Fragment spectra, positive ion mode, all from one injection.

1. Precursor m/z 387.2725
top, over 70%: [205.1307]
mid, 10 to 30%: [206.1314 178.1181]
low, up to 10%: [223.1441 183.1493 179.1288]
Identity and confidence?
Ion formula C20H36N4NaO2+; adduct and structure open. Elutes at 211 s.
Peak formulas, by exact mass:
- 205.1307 = C10H18N2NaO+

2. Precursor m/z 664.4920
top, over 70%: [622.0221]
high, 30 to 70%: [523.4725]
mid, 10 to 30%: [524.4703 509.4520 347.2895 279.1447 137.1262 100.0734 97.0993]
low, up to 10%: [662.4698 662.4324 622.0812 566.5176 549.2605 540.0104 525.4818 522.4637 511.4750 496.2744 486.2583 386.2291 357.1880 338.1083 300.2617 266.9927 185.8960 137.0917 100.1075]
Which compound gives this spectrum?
PE 30:0, C35H70NO8P, [M+H]+; phosphatidylethanolamine by its class-specific fragments. Elutes at 467 s.
Peak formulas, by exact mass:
- 566.5176 = C35H68NO4+ (H3PO4 lost)
- 524.4703 = C32H62NO4+
- 523.4725 = C33H63O4+
- 522.4637 = C29H65NO4P+
- 511.4750 = C32H63O4+
- 386.2291 = C16H37NO7P+

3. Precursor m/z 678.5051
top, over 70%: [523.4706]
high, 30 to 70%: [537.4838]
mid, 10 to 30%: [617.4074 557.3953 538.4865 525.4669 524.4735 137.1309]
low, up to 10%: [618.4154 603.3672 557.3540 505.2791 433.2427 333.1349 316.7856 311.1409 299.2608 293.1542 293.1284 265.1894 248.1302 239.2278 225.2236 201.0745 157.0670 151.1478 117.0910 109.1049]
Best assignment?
PE 31:0, C36H72NO8P, [M+H]+; phosphatidylethanolamine by its class-specific fragments. Elutes at 491 s.
Peak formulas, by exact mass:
- 523.4706 = C33H63O4+
- 293.1542 = C20H21O2+
- 293.1284 = C16H22O3P+
- 248.1302 = C14H18NO3+
- 201.0745 = C9H13O5+
- 151.1478 = C11H19+
- 117.0910 = C6H13O2+

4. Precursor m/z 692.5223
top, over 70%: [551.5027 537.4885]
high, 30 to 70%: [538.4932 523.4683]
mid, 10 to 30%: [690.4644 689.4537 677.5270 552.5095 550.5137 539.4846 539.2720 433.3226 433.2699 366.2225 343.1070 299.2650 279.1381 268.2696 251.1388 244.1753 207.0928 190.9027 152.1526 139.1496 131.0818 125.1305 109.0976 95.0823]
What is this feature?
[M+H]+ of PE 32:0, C37H74NO8P (rule-based lipid annotation). Elutes at 542 s.
Peak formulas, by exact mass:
- 551.5027 = C35H67O4+
- 537.4885 = C34H65O4+
- 433.2699 = C22H42O6P+

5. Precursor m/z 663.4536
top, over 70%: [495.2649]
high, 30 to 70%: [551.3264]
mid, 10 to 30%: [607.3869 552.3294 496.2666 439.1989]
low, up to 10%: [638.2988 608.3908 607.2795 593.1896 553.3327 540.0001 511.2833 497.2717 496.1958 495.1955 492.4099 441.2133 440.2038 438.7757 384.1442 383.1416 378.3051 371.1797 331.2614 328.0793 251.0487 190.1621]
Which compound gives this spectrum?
Neutral formula C42H63O4P ([M+H]+); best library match Tris(2,4-di-tert-butylphenyl)phosphate, SMILES c1(C(C)(C)C)ccc(OP(=O)(Oc2ccc(C(C)(C)C)cc2C(C)(C)C)Oc2ccc(C(C)(C)C)cc2C(C)(C)C)c(C(C)(C)C)c1. Class: Organic acids and derivatives / Organic phosphoric acids and derivatives. Elutes at 620 s.
Peak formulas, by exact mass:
- 607.3869 = C38H56O4P+ (C4H8 lost)
- 551.3264 = C34H48O4P+
- 495.2649 = C30H40O4P+
- 383.1416 = C22H24O4P+

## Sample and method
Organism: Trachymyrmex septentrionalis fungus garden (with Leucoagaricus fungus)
Mass spectrometer: maXis
Health: healthy
Material: fungus garden
Latitude and longitude as deposited: 34.41 N, 78.98 W
Method: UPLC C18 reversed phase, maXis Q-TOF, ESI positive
Extract: dichloromethane-methanol 2:1
Setting: North Carolina (colony collection site)
Dataset: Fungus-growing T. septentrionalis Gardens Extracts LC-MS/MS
Keywords: Trachymyrmex septentrionalis
